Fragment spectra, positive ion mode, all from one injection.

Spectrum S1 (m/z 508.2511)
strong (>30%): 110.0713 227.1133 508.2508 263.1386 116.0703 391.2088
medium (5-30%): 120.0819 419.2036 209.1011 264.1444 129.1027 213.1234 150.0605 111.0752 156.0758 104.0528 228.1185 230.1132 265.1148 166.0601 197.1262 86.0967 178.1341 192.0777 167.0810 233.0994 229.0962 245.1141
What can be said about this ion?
The ion is C22H34N7O7+. Class: Polypeptides. Elutes at 2.1 min.
Annotated peaks: m/z 508.2508 precursor; m/z 419.2036 C19H27N6O5+ (C3H7NO2 lost); m/z 391.2088 C18H27N6O4+; m/z 265.1148 C8H17N4O6+; m/z 263.1386 C14H19N2O3+; m/z 229.0962 C13H13N2O2+; m/z 213.1234 C10H17N2O3+; m/z 197.1262 C5H17N4O4+; m/z 192.0777 C9H10N3O2+; m/z 178.1341 C10H16N3+; m/z 167.0810 C8H11N2O2+; m/z 166.0601 C7H8N3O2+; m/z 156.0758 C6H10N3O2+; m/z 129.1027 C6H13N2O+; m/z 120.0819 C8H10N+; m/z 116.0703 C5H10NO2+; m/z 110.0713 C5H8N3+; m/z 86.0967 C5H12N+

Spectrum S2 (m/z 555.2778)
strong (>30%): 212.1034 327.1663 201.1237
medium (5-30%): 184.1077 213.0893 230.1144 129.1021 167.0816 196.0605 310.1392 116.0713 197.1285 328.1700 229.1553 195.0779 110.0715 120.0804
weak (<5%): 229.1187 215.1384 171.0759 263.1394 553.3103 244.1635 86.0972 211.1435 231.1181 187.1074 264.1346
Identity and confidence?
Likely formula C24H38N6O9 ([M+H]+, ion C24H39N6O9+). Class: Polypeptides. Elutes at 2.6 min.
Annotated peaks: m/z 230.1144 C9H16N3O4+; m/z 229.1553 C11H21N2O3+; m/z 215.1384 C10H19N2O3+; m/z 212.1034 C9H14N3O3+; m/z 201.1237 C9H17N2O3+; m/z 197.1285 C10H17N2O2+; m/z 195.0779 C9H11N2O3+; m/z 184.1077 C8H14N3O2+; m/z 167.0816 C8H11N2O2+; m/z 129.1021 C6H13N2O+; m/z 120.0804 C8H10N+; m/z 116.0713 C5H10NO2+; m/z 110.0715 C5H8N3+
Candidates for C24H38N6O9 [M+H]+, with the chance of each: CCC(C)C(NC(=O)C(N)CC(=O)O)C(=O)N1CCCC1C(=O)NC(CC(N)=O)C(=O)N1CCCC1C(=O)O (in silico): 0.07; CC(C)CC(NC(=O)C(N)CC(=O)O)C(=O)N1CCCC1C(=O)NC(CC(N)=O)C(=O)N1CCCC1C(=O)O (in silico): 0.03; something else: 0.90

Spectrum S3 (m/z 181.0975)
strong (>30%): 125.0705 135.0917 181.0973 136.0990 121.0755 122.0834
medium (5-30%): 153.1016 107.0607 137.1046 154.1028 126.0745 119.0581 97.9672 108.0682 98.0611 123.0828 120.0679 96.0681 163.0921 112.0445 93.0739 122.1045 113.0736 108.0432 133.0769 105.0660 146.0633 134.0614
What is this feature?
The ion is C9H13N2O2+. Elutes at 2.3 min.
Annotated peaks: m/z 181.0973 precursor; m/z 153.1016 C8H13N2O+ (CO lost); m/z 135.0917 C8H11N2+ (CH2O2 lost); m/z 134.0614 C8H8NO+ (CH5NO lost); m/z 133.0769 C8H9N2+ (CH4O2 lost); m/z 125.0705 C6H9N2O+ (C3H4O lost); m/z 121.0755 C7H9N2+ (C2H4O2 lost); m/z 108.0432 C6H6NO+ (C3H7NO lost); m/z 107.0607 C6H7N2+ (C3H6O2 lost); m/z 105.0660 C3H9N2O2+ (C6H4 lost); m/z 98.0611 C5H8NO+ (C4H5NO lost)

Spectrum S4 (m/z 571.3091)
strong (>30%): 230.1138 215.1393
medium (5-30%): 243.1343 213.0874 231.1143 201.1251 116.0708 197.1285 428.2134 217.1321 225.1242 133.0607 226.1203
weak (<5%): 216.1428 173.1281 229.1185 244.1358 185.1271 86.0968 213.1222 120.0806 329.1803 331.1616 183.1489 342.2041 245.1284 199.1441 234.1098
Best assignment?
Likely formula C25H42N6O9 ([M+H]+, ion C25H43N6O9+). Class: Polypeptides. Elutes at 2.4 min.
Annotated peaks: m/z 230.1138 C9H16N3O4+; m/z 225.1242 C11H17N2O3+; m/z 215.1393 C10H19N2O3+; m/z 201.1251 C9H17N2O3+; m/z 197.1285 C10H17N2O2+; m/z 173.1281 C8H17N2O2+; m/z 133.0607 C4H9N2O3+; m/z 116.0708 C5H10NO2+
Candidates for C25H42N6O9 [M+H]+, with the chance of each: CCC(C)C(NC(=O)C(N)CCC(=O)O)C(=O)NC(C(=O)N1CCCC1C(=O)NC(CC(N)=O)C(=O)O)C(C)C: 0.49; something else: 0.51

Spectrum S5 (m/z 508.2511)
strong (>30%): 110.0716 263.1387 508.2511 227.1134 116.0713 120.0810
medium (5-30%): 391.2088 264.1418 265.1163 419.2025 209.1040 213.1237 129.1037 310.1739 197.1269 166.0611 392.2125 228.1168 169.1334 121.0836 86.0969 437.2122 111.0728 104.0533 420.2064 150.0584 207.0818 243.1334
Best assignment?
The ion is C22H34N7O7+. Class: Polypeptides. Elutes at 2.3 min.
Annotated peaks: m/z 508.2511 precursor; m/z 437.2122 C19H29N6O6+ (C3H5NO lost); m/z 419.2025 C19H27N6O5+ (C3H7NO2 lost); m/z 391.2088 C18H27N6O4+; m/z 263.1387 C14H19N2O3+; m/z 213.1237 C10H17N2O3+; m/z 169.1334 C9H17N2O+; m/z 166.0611 C7H8N3O2+; m/z 129.1037 C6H13N2O+; m/z 120.0810 C8H10N+; m/z 116.0713 C5H10NO2+; m/z 110.0716 C5H8N3+; m/z 86.0969 C5H12N+

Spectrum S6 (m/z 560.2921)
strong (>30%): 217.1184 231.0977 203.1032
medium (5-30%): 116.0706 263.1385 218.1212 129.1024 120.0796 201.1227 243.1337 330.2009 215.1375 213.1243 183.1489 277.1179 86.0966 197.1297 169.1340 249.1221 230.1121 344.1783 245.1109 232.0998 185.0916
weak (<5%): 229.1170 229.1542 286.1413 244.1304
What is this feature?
Likely formula C24H41N5O10 ([M+H]+, ion C24H42N5O10+). Class: Polypeptides. Elutes at 2.5 min.
Annotated peaks: m/z 277.1179 C14H17N2O4+; m/z 263.1385 C14H19N2O3+; m/z 244.1304 C10H18N3O4+; m/z 243.1337 C11H19N2O4+; m/z 231.0977 C9H15N2O5+; m/z 229.1542 C11H21N2O3+; m/z 217.1184 C9H17N2O4+; m/z 213.1243 C10H17N2O3+; m/z 203.1032 C8H15N2O4+; m/z 201.1227 C9H17N2O3+; m/z 197.1297 C10H17N2O2+; m/z 185.0916 C8H13N2O3+; m/z 183.1489 C10H19N2O+; m/z 169.1340 C9H17N2O+; m/z 129.1024 C6H13N2O+; m/z 120.0796 C8H10N+; m/z 116.0706 C5H10NO2+; m/z 86.0966 C5H12N+
Candidates for C24H41N5O10 [M+H]+, with the chance of each: CCC(C)C(NC(=O)C(CCC(=O)O)NC(=O)C(N)C(C)O)C(=O)N1CCCC1C(=O)NC(C(=O)O)C(C)O (in silico): 0.12; CC(C)CC(NC(=O)C(CCC(=O)O)NC(=O)C(N)C(C)O)C(=O)N1CCCC1C(=O)NC(C(=O)O)C(C)O (in silico): 0.07; something else: 0.81

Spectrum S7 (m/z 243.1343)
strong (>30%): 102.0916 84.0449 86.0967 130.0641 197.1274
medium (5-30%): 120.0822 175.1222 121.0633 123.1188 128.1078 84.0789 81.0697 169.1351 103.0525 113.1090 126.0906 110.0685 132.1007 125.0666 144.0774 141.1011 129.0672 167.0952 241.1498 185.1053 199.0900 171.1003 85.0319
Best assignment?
Likely formula C11H18N2O4 ([M+H]+, ion C11H19N2O4+). Class: Carboxylic acids and derivatives. Elutes at 1.9 min.
Annotated peaks: m/z 197.1274 C10H17N2O2+ (CH2O2 lost); m/z 171.1003 C9H15O3+ (C2H4N2O lost); m/z 169.1351 C9H17N2O+ (C2H2O3 lost); m/z 141.1011 C7H13N2O+; m/z 132.1007 C6H14NO2+; m/z 130.0641 C9H8N+; m/z 129.0672 C5H9N2O2+; m/z 128.1078 C7H14NO+; m/z 126.0906 C7H12NO+; m/z 123.1188 C9H15+; m/z 121.0633 C8H9O+; m/z 120.0822 C8H10N+; m/z 113.1090 C6H13N2+; m/z 103.0525 C8H7+; m/z 102.0916 C5H12NO+; m/z 86.0967 C5H12N+; m/z 84.0449 C4H6NO+; m/z 81.0697 C6H9+
Candidates for C11H18N2O4 [M+H]+, with the chance of each: Pyroglutamylleucine, CC(C)CC(NC(=O)C1CCC(=O)N1)C(=O)O: 0.14; 2-[(5-oxopyrrolidine-2-carbonyl)amino]hexanoic acid, CCCCC(NC(=O)C1CCC(=O)N1)C(=O)O: 0.03; CC(C)CC1NC(=O)CNC(=O)C(C)OC1=O (in silico): 0.03; something else: 0.80

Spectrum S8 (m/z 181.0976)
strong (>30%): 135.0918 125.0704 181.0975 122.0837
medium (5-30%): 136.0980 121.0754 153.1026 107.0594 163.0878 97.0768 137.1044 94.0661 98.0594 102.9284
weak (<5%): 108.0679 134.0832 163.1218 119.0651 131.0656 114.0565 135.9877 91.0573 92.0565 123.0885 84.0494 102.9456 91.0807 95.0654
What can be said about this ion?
The ion is C9H13N2O2+. May be an in-source fragment. Elutes at 2.5 min.
Annotated peaks: m/z 181.0975 precursor; m/z 163.0878 C9H11N2O+ (H2O lost); m/z 153.1026 C8H13N2O+ (CO lost); m/z 135.0918 C8H11N2+ (CH2O2 lost); m/z 125.0704 C6H9N2O+ (C3H4O lost); m/z 121.0754 C7H9N2+ (C2H4O2 lost); m/z 107.0594 C6H7N2+ (C3H6O2 lost); m/z 98.0594 C5H8NO+ (C4H5NO lost); m/z 97.0768 C5H9N2+ (C4H4O2 lost); m/z 94.0661 C6H8N+ (C3H5NO2 lost)

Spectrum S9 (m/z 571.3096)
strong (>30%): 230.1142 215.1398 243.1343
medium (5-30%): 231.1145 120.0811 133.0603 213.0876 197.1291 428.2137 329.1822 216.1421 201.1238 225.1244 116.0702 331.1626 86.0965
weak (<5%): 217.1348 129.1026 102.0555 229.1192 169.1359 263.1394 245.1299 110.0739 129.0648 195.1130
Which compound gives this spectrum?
Likely formula C25H42N6O9 ([M+H]+, ion C25H43N6O9+). Class: Polypeptides. Elutes at 2.4 min.
Annotated peaks: m/z 230.1142 C9H16N3O4+; m/z 225.1244 C11H17N2O3+; m/z 217.1348 C13H17N2O+; m/z 215.1398 C10H19N2O3+; m/z 201.1238 C9H17N2O3+; m/z 197.1291 C10H17N2O2+; m/z 133.0603 C4H9N2O3+; m/z 129.1026 C6H13N2O+; m/z 120.0811 C8H10N+; m/z 116.0702 C5H10NO2+; m/z 102.0555 C4H8NO2+; m/z 86.0965 C5H12N+
Candidates for C25H42N6O9 [M+H]+, with the chance of each: CCC(C)C(NC(=O)C(N)CCC(=O)O)C(=O)NC(C(=O)N1CCCC1C(=O)NC(CC(N)=O)C(=O)O)C(C)C: 0.49; something else: 0.51

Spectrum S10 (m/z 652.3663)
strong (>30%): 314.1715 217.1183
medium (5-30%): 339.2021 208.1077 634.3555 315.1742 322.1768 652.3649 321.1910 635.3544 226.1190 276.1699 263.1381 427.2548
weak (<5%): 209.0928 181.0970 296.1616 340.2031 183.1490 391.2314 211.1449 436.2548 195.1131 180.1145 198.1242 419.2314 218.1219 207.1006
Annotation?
Likely formula C30H49N7O9 ([M+H]+, ion C30H50N7O9+). Class: Polypeptides. Elutes at 2.6 min.
Annotated peaks: m/z 652.3649 precursor; m/z 634.3555 C30H48N7O8+ (H2O lost); m/z 226.1190 C10H16N3O3+; m/z 209.0928 C10H13N2O3+; m/z 208.1077 C10H14N3O2+; m/z 183.1490 C10H19N2O+; m/z 181.0970 C9H13N2O2+
Candidates for C30H49N7O9 [M+H]+, with the chance of each: CC(C)CC(NC(=O)C1CCCN1C(=O)C(N)CCC(N)=O)C(=O)N1CCCC1C(=O)N1CCCC1C(=O)NC(C(=O)O)C(C)O (in silico): 0.16; something else: 0.84

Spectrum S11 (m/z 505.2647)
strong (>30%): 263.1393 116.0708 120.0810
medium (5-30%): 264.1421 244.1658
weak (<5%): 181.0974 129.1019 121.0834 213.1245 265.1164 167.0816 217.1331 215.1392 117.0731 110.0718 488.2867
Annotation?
Likely formula C25H36N4O7 ([M+H]+, ion C25H37N4O7+). Elutes at 2.5 min.
Annotated peaks: m/z 263.1393 C14H19N2O3+; m/z 244.1658 C11H22N3O3+; m/z 181.0974 C9H13N2O2+; m/z 129.1019 C6H13N2O+; m/z 120.0810 C8H10N+; m/z 116.0708 C5H10NO2+

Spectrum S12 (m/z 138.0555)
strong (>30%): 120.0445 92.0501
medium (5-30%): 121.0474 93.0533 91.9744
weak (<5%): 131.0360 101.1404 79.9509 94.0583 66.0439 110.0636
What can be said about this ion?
C7H7NO2, seen as [M+H]+. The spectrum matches 2-Aminobenzoic acid, Nc1ccccc1C(=O)O (MSI level 2). Class: Benzene and substituted derivatives. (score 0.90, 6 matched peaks). Elutes at 2.2 min.
Annotated peaks: m/z 120.0445 C7H6NO+ (H2O lost); m/z 92.0501 C6H6N+ (CH2O2 lost)

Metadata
Source given for the study: environmental samples
MS platform: maXis
Preparation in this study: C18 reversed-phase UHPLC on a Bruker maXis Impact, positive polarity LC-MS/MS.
Material: bacterial isolate
Setting: cave
Title: Cave Bacteria Metabolic Profiling
